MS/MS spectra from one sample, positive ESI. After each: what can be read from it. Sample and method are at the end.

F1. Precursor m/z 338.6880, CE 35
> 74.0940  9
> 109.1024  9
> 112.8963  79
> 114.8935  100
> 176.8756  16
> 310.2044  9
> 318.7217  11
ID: No confident match or formula. Eluted at 21.2 min.

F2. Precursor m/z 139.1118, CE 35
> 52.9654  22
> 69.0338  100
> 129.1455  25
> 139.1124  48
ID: Ion formula C9H15O+; adduct and structure open. Eluted at 21.4 min.
Annotated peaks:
- 139.1124 precursor
- 69.0338 C4H5O+ (C5H10 lost)
Candidates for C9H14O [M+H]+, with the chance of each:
- 0.34 Isophorone, CC1=CC(=O)CC(C)(C)C1
- 0.66 not listed

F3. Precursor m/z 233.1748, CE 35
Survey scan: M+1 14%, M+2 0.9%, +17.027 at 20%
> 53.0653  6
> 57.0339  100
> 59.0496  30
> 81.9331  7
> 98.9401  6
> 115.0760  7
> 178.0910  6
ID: Ion formula C12H25O4+; adduct and structure open. Eluted at 21.2 min.
Annotated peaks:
- 115.0760 C6H11O2+
- 59.0496 C3H7O+
- 57.0339 C3H5O+
Candidates, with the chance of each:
- 0.05 C=CCOCC(C)OCC(C)OCC(C)O as [M+H]+
- 0.05 Tetrapropylene glycol, CC(O)COC(C)COC(C)COC(C)CO as [M+H-H2O]+
- 0.90 not listed

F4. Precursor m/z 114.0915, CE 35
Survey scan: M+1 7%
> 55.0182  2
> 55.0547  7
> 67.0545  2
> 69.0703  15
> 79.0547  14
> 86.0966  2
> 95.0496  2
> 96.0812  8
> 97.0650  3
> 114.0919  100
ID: Ion formula C6H12NO+; adduct and structure open. Eluted at 21.3 min.
Annotated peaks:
- 114.0919 precursor
- 97.0650 C6H9O+ (NH3 lost)
- 96.0812 C6H10N+ (H2O lost)
- 86.0966 C5H12N+ (CO lost)
- 79.0547 C6H7+ (H2O + NH3 lost)
- 69.0703 C5H9+ (CH3NO lost)
- 67.0545 C5H7+ (CH5NO lost)
- 55.0547 C4H7+ (C2H5NO lost)
- 55.0182 C3H3O+ (C3H9N lost)

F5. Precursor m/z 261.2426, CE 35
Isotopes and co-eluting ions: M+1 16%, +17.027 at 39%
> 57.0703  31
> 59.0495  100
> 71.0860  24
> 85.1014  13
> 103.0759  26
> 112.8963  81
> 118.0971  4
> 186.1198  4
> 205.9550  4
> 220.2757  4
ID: Likely formula C15H32O3 ([M+H]+, ion C15H33O3+). Likely class: Organooxygen compounds. Eluted at 21.3 min.
Annotated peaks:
- 103.0759 C5H11O2+
- 85.1014 C6H13+
- 71.0860 C5H11+
- 59.0495 C3H7O+
- 57.0703 C4H9+
Candidates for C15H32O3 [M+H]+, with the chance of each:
- 0.45 1-[2-(2-methoxyethoxy)ethoxy]decane, CCCCCCCCCCOCCOCCOC
- 0.55 not listed

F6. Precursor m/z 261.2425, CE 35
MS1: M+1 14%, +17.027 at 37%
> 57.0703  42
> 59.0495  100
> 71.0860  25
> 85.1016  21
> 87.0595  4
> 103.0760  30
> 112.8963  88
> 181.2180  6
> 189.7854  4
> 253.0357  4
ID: Likely formula C15H32O3 ([M+H]+, ion C15H33O3+). Likely class: Organooxygen compounds. Eluted at 21.2 min.
Annotated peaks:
- 103.0760 C5H11O2+
- 85.1016 C6H13+
- 71.0860 C5H11+
- 59.0495 C3H7O+
- 57.0703 C4H9+
Candidates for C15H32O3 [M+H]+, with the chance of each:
- 0.45 1-[2-(2-methoxyethoxy)ethoxy]decane, CCCCCCCCCCOCCOCCOC
- 0.55 not listed

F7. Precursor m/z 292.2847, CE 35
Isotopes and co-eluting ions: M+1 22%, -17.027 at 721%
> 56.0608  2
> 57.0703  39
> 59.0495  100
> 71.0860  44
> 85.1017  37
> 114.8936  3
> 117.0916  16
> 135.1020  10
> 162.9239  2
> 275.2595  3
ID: Likely formula C16H34O3 ([M+NH4]+, ion C16H38NO3+). Eluted at 21.3 min.
Annotated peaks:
- 135.1020 C6H15O3+
- 117.0916 C6H13O2+
- 85.1017 C6H13+
- 71.0860 C5H11+
- 59.0495 C3H7O+
- 57.0703 C4H9+

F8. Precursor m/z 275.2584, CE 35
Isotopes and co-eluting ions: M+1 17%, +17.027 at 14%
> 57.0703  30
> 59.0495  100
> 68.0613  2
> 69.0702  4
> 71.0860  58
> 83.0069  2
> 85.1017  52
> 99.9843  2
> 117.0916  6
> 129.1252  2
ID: Likely formula C16H34O3 ([M+H]+, ion C16H35O3+). Eluted at 21.3 min.
Annotated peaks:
- 117.0916 C6H13O2+
- 85.1017 C6H13+
- 71.0860 C5H11+
- 59.0495 C3H7O+
- 57.0703 C4H9+
Candidates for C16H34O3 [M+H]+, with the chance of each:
- 0.11 1-(1-decoxypropan-2-yloxy)propan-2-ol, CCCCCCCCCCOCC(C)OCC(C)O
- 0.08 CC(C)CCCC(C)CCOCC(C)OCC(C)O (in silico)
- 0.81 not listed

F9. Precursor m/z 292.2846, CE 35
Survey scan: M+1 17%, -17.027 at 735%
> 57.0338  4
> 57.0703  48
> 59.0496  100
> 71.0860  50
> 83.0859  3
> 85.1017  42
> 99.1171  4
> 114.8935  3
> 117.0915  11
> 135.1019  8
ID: Likely formula C16H34O3 ([M+NH4]+, ion C16H38NO3+). Eluted at 21.2 min.
Annotated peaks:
- 135.1019 C6H15O3+
- 117.0915 C6H13O2+
- 85.1017 C6H13+
- 71.0860 C5H11+
- 59.0496 C3H7O+
- 57.0703 C4H9+

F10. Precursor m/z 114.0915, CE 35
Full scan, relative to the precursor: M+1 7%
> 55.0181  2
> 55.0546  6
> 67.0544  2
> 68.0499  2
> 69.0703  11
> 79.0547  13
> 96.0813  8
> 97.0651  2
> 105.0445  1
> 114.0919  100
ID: Ion formula C6H12NO+; adduct and structure open. Eluted at 21.4 min.
Annotated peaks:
- 114.0919 precursor
- 97.0651 C6H9O+ (NH3 lost)
- 96.0813 C6H10N+ (H2O lost)
- 79.0547 C6H7+ (H2O + NH3 lost)
- 69.0703 C5H9+ (CH3NO lost)
- 68.0499 C4H6N+ (C2H6O lost)
- 67.0544 C5H7+ (CH5NO lost)
- 55.0546 C4H7+ (C2H5NO lost)
- 55.0181 C3H3O+ (C3H9N lost)

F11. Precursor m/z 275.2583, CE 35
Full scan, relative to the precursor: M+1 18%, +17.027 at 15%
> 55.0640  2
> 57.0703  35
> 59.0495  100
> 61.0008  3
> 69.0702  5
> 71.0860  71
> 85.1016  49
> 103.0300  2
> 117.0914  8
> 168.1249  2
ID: Likely formula C16H34O3 ([M+H]+, ion C16H35O3+). Eluted at 21.4 min.
Annotated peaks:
- 117.0914 C6H13O2+
- 85.1016 C6H13+
- 71.0860 C5H11+
- 69.0702 C5H9+
- 59.0495 C3H7O+
- 57.0703 C4H9+
Candidates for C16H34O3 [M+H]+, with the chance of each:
- 0.11 1-(1-decoxypropan-2-yloxy)propan-2-ol, CCCCCCCCCCOCC(C)OCC(C)O
- 0.08 CC(C)CCCC(C)CCOCC(C)OCC(C)O (in silico)
- 0.81 not listed

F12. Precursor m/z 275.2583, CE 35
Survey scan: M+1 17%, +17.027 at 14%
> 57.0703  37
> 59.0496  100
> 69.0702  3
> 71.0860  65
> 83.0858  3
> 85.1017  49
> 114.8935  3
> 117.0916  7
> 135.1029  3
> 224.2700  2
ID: Likely formula C16H34O3 ([M+H]+, ion C16H35O3+). Eluted at 21.2 min.
Annotated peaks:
- 117.0916 C6H13O2+
- 85.1017 C6H13+
- 71.0860 C5H11+
- 59.0496 C3H7O+
- 57.0703 C4H9+
Candidates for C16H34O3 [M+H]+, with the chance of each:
- 0.11 1-(1-decoxypropan-2-yloxy)propan-2-ol, CCCCCCCCCCOCC(C)OCC(C)O
- 0.08 CC(C)CCCC(C)CCOCC(C)OCC(C)O (in silico)
- 0.81 not listed

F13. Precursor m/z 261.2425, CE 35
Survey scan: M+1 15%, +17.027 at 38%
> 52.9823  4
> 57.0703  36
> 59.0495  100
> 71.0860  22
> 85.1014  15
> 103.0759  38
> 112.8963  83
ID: Likely formula C15H32O3 ([M+H]+, ion C15H33O3+). Likely class: Organooxygen compounds. Eluted at 21.4 min.
Annotated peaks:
- 103.0759 C5H11O2+
- 85.1014 C6H13+
- 71.0860 C5H11+
- 59.0495 C3H7O+
- 57.0703 C4H9+
Candidates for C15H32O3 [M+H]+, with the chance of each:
- 0.45 1-[2-(2-methoxyethoxy)ethoxy]decane, CCCCCCCCCCOCCOCCOC
- 0.55 not listed

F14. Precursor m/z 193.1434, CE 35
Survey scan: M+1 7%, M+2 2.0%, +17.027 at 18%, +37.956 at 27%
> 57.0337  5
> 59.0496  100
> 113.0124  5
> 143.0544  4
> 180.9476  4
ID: Ion formula C9H21O4+; adduct and structure open. Eluted at 21.2 min.
Annotated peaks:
- 59.0496 C3H7O+
- 57.0337 C3H5O+
Candidates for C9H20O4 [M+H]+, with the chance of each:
- 0.30 2-[2-(2-hydroxypropoxy)propoxy]propan-1-ol, CC(O)COC(C)COC(C)CO
- 0.10 3-[3-(3-hydroxypropoxy)propoxy]propan-1-ol, OCCCOCCCOCCCO
- 0.03 CC(CO)OCCCOCCCO (in silico)
- 0.57 not listed

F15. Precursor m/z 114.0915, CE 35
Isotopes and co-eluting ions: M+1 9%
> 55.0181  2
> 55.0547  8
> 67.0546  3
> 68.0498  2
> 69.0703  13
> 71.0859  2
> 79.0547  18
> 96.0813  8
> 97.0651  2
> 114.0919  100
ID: Ion formula C6H12NO+; adduct and structure open. Eluted at 21.2 min.
Annotated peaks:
- 114.0919 precursor
- 97.0651 C6H9O+ (NH3 lost)
- 96.0813 C6H10N+ (H2O lost)
- 79.0547 C6H7+ (H2O + NH3 lost)
- 71.0859 C5H11+ (HNCO lost)
- 69.0703 C5H9+ (CH3NO lost)
- 68.0498 C4H6N+ (C2H6O lost)
- 67.0546 C5H7+ (CH5NO lost)
- 55.0547 C4H7+ (C2H5NO lost)
- 55.0181 C3H3O+ (C3H9N lost)

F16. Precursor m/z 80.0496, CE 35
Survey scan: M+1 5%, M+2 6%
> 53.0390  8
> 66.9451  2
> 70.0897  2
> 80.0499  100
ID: Ion formula C5H6N+; adduct and structure open. Eluted at 21.4 min.
Annotated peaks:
- 80.0499 precursor
- 53.0390 C4H5+ (HCN lost)

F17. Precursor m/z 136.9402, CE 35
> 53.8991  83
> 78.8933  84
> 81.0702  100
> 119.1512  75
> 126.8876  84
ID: No annotation. Eluted at 21.2 min.

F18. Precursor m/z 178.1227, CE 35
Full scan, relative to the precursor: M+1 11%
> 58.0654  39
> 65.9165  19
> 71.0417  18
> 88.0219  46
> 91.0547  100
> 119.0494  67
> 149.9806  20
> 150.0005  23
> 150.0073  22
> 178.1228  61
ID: Ion formula C11H16NO+; adduct and structure open. Eluted at 21.4 min.
Annotated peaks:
- 178.1228 precursor
- 119.0494 C8H7O+ (C3H9N lost)
- 91.0547 C7H7+ (C4H9NO lost)
- 58.0654 C3H8N+
Candidates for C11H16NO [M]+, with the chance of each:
- 0.52 trimethyl(phenacyl)azanium, C[N+](C)(C)CC(=O)c1ccccc1
- 0.48 not listed

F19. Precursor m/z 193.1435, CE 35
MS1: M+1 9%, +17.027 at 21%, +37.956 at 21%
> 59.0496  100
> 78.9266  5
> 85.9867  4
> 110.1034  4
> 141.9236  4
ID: Ion formula C9H21O4+; adduct and structure open. Eluted at 21.4 min.
Annotated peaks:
- 59.0496 C3H7O+

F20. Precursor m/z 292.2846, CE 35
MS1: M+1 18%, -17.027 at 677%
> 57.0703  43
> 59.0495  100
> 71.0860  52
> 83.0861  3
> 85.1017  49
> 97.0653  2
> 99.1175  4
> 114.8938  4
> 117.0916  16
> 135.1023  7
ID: Likely formula C16H34O3 ([M+NH4]+, ion C16H38NO3+). Eluted at 21.4 min.
Annotated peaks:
- 135.1023 C6H15O3+
- 117.0916 C6H13O2+
- 99.1175 C7H15+
- 85.1017 C6H13+
- 71.0860 C5H11+
- 59.0495 C3H7O+
- 57.0703 C4H9+

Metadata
Species: Vibrio cholerae
Instrument: Thermo Fusion Orbitrap
Method: hilic pos
Material: bacterial cells
Strain: N16961 background
This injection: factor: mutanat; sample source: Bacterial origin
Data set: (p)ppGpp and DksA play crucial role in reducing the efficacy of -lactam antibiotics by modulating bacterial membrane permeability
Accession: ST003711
